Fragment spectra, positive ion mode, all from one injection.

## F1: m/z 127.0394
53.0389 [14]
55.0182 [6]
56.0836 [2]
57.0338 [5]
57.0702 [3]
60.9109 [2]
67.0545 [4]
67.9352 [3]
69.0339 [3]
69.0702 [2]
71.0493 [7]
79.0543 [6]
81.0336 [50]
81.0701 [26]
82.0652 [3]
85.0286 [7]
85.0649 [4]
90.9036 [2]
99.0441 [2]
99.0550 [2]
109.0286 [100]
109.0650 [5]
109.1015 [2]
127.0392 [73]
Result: Level 3: related to the [M+H-H2O]+ ion of 3,4-dihydroxyphenylglycol, OCC(O)c1ccc(O)c(O)c1, with -C2H2 (-26.0157 Da). 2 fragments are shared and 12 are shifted. Ion formula C6H7O3+. Treat the relationship as a lead only. Observed at 2.5 min.
Fragment ions: 53.0389 C4H5+ loss of C2H2O3 | 57.0338 C3H5O+ loss of C3H2O2 | 69.0339 C4H5O+ loss of C2H2O2 | 71.0493 C4H7O+ loss of C2O2 | 81.0336 C5H5O+ loss of CH2O2 | 85.0286 C4H5O2+ loss of C2H2O | 99.0441 C5H7O2+ loss of CO | 109.0286 C6H5O2+ loss of H2O | 127.0392 C6H7O3+ (precursor)

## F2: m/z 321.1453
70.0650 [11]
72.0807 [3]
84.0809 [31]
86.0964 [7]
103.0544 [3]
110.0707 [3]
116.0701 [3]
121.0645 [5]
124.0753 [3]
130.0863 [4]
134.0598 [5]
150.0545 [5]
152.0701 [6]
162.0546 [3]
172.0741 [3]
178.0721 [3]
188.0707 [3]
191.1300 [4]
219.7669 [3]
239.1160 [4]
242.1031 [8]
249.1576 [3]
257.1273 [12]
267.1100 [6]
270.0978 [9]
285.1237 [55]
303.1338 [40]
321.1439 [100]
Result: Level 4: C16H20N2O5 | [M+H]+. Observed at 3.0 min.
Fragment ions: 70.0650 C4H8N+ | 72.0807 C4H10N+ | 84.0809 C5H10N+ | 86.0964 C5H12N+ | 103.0544 C8H7+ | 116.0701 C5H10NO2+ | 121.0645 C8H9O+ | 124.0753 C7H10NO+ | 130.0863 C6H12NO2+ | 134.0598 C8H8NO+ | 150.0545 C8H8NO2+ | 152.0701 C8H10NO2+ | 162.0546 C9H8NO2+ | 178.0721 C6H12NO5+ | 188.0707 C11H10NO2+ | 242.1031 C11H16NO5+ loss of C5H5N | 257.1273 C15H17N2O2+ loss of CH2O2 + H2O | 267.1100 C13H17NO5+• | 285.1237 C16H17N2O3+ loss of 2 H2O | 303.1338 C16H19N2O4+ loss of H2O | 321.1439 C16H21N2O5+ (precursor)

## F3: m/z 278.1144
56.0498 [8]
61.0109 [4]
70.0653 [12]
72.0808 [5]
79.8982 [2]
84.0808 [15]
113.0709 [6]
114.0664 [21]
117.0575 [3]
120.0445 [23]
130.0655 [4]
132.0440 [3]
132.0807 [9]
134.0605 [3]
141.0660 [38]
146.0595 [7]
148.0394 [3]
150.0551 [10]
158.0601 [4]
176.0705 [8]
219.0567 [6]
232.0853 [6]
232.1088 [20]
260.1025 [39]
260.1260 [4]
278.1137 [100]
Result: Composition C13H16N3O4+; not identified further. Observed at 3.1 min.
Fragment ions: 56.0498 C3H6N+ | 70.0653 C4H8N+ | 72.0808 C4H10N+ | 84.0808 C5H10N+ | 113.0709 C5H9N2O+ | 114.0664 C4H8N3O+ | 120.0445 C7H6NO+ | 130.0655 C9H8N+ | 132.0440 C8H6NO+ | 132.0807 C9H10N+ | 134.0605 C8H8NO+ | 141.0660 C6H9N2O2+ | 146.0595 C9H8NO+ | 148.0394 C8H6NO2+ | 150.0551 C8H8NO2+ | 158.0601 C10H8NO+ | 176.0705 C10H10NO2+ | 232.0853 C12H12N2O3+• | 232.1088 C12H14N3O2+ loss of CH2O2 | 260.1025 C13H14N3O3+ loss of H2O | 278.1137 C13H16N3O4+ (precursor)

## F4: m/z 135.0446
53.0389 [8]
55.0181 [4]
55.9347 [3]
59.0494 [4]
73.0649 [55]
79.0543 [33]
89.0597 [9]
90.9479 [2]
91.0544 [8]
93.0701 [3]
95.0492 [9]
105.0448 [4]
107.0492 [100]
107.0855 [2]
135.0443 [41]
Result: Composition C8H7O2+; not identified further. Observed at 3.3 min.
Fragment ions: 53.0389 C4H5+ loss of C4H2O2 | 55.0181 C3H3O+ loss of C5H4O | 79.0543 C6H7+ loss of C2O2 | 91.0544 C7H7+ loss of CO2 | 107.0492 C7H7O+ loss of CO | 135.0443 C8H7O2+ (precursor)

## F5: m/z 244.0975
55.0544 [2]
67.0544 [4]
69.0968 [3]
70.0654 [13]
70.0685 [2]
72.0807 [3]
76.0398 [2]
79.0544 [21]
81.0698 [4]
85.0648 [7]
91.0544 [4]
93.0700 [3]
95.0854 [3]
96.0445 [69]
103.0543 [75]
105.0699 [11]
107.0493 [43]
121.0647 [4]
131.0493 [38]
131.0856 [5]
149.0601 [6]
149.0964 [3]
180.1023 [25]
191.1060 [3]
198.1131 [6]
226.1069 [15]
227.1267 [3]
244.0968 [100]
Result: Composition C14H14NO3+; not identified further. Observed at 3.6 min.
Candidates for C14H14NO3 [M]+, with the chance of each: 2-(3-hydroxypyridin-1-ium-1-yl)-3-phenylpropanoate, O=C(O)C(Cc1ccccc1)[n+]1cccc(O)c1: 0.30 | none of these: 0.70
Fragment ions: 67.0544 C5H7+ | 70.0654 C4H8N+ | 79.0544 C6H7+ | 81.0698 C6H9+ | 85.0648 C5H9O+ | 91.0544 C7H7+ | 93.0700 C7H9+ | 96.0445 C5H6NO+ | 103.0543 C8H7+ | 105.0699 C8H9+ | 107.0493 C7H7O+ | 121.0647 C8H9O+ | 131.0493 C9H7O+ | 131.0856 C10H11+ | 149.0601 C9H9O2+ loss of C5H5NO | 244.0968 C14H14NO3+ (precursor)

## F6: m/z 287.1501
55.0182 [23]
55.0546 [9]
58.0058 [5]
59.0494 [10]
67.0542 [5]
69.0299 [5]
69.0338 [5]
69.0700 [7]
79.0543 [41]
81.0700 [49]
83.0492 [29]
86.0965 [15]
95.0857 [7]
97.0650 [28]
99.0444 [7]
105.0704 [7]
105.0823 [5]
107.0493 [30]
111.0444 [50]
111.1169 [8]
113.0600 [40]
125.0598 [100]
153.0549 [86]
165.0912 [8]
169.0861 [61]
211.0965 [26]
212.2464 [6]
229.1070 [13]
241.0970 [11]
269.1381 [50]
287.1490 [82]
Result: Formula C14H22O6 ([M+H]+), rings plus double bonds: 4. No structure assigned. Observed at 4.1 min.
Fragment ions: 55.0182 C3H3O+ | 55.0546 C4H7+ | 59.0494 C3H7O+ | 67.0542 C5H7+ | 69.0338 C4H5O+ | 69.0700 C5H9+ | 79.0543 C6H7+ | 81.0700 C6H9+ | 83.0492 C5H7O+ | 95.0857 C7H11+ | 97.0650 C6H9O+ | 99.0444 C5H7O2+ | 105.0704 C8H9+ | 107.0493 C7H7O+ | 111.0444 C6H7O2+ | 111.1169 C8H15+ | 113.0600 C6H9O2+ | 125.0598 C7H9O2+ | 153.0549 C8H9O3+ | 165.0912 C10H13O2+ | 169.0861 C9H13O3+ | 211.0965 C11H15O4+ loss of C3H8O2 | 229.1070 C11H17O5+ loss of C3H6O | 269.1381 C14H21O5+ loss of H2O | 287.1490 C14H23O6+ (precursor)

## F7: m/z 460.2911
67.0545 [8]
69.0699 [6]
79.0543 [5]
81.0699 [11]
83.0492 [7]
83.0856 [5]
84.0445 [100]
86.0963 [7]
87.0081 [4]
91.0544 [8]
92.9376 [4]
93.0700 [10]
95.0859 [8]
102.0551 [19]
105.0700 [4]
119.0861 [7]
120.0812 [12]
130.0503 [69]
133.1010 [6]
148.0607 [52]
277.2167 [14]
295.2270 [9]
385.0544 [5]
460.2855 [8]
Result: Ion C23H42NO8+, likely [M+H]+ of C23H41NO8; structure open. Observed at 5.2 min.
Fragment ions: 67.0545 C5H7+ | 69.0699 C5H9+ | 79.0543 C6H7+ | 81.0699 C6H9+ | 83.0492 C5H7O+ | 83.0856 C6H11+ | 84.0445 C4H6NO+ | 86.0963 C5H12N+ | 87.0081 C3H3O3+ | 91.0544 C7H7+ | 93.0700 C7H9+ | 95.0859 C7H11+ | 102.0551 C4H8NO2+ | 105.0700 C8H9+ | 119.0861 C9H11+ | 120.0812 C8H10N+ | 130.0503 C5H8NO3+ | 133.1010 C10H13+ | 148.0607 C5H10NO4+ | 277.2167 C18H29O2+ | 295.2270 C18H31O3+

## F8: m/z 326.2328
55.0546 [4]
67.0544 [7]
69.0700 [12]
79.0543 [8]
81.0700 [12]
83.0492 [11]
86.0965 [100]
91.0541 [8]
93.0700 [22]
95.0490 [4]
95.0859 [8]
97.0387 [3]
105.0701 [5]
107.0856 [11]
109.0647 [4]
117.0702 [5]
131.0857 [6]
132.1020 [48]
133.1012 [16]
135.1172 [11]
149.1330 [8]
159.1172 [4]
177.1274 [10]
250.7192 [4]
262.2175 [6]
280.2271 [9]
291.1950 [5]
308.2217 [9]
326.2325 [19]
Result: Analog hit: 3-hydroxylauroyl leucine | CCCCCCCCCC(O)CC(=O)NC(CC(C)C)C(=O)O | [M+H]+ | delta -4.0313 | -H4. (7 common, 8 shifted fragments) Ion C18H32NO4+, neutral C18H31NO4. Probably four fewer hydrogens (two more double bonds or rings); the site is not known. The formula is firmer than the structure. Observed at 5.7 min.
Fragment ions: 55.0546 C4H7+ | 67.0544 C5H7+ | 69.0700 C5H9+ | 79.0543 C6H7+ | 81.0700 C6H9+ | 86.0965 C5H12N+ | 91.0541 C7H7+ | 93.0700 C7H9+ | 95.0859 C7H11+ | 107.0856 C8H11+ | 117.0702 C9H9+ | 132.1020 C6H14NO2+ | 159.1172 C12H15+ | 177.1274 C12H17O+ | 262.2175 C17H28NO+ loss of CH2O2 + H2O | 280.2271 C17H30NO2+ loss of CH2O2 | 308.2217 C18H30NO3+ loss of H2O | 326.2325 C18H32NO4+ (precursor)

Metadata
Organism: Mus musculus
MS platform: Q Exactive
Study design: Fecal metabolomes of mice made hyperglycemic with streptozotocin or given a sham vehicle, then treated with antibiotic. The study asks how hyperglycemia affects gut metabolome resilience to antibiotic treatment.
Method: Q Exactive
Strain: C57BL/6J
Material: feces
Data set: Hyperglycemic Gut Antibiotic Resilience
Tags: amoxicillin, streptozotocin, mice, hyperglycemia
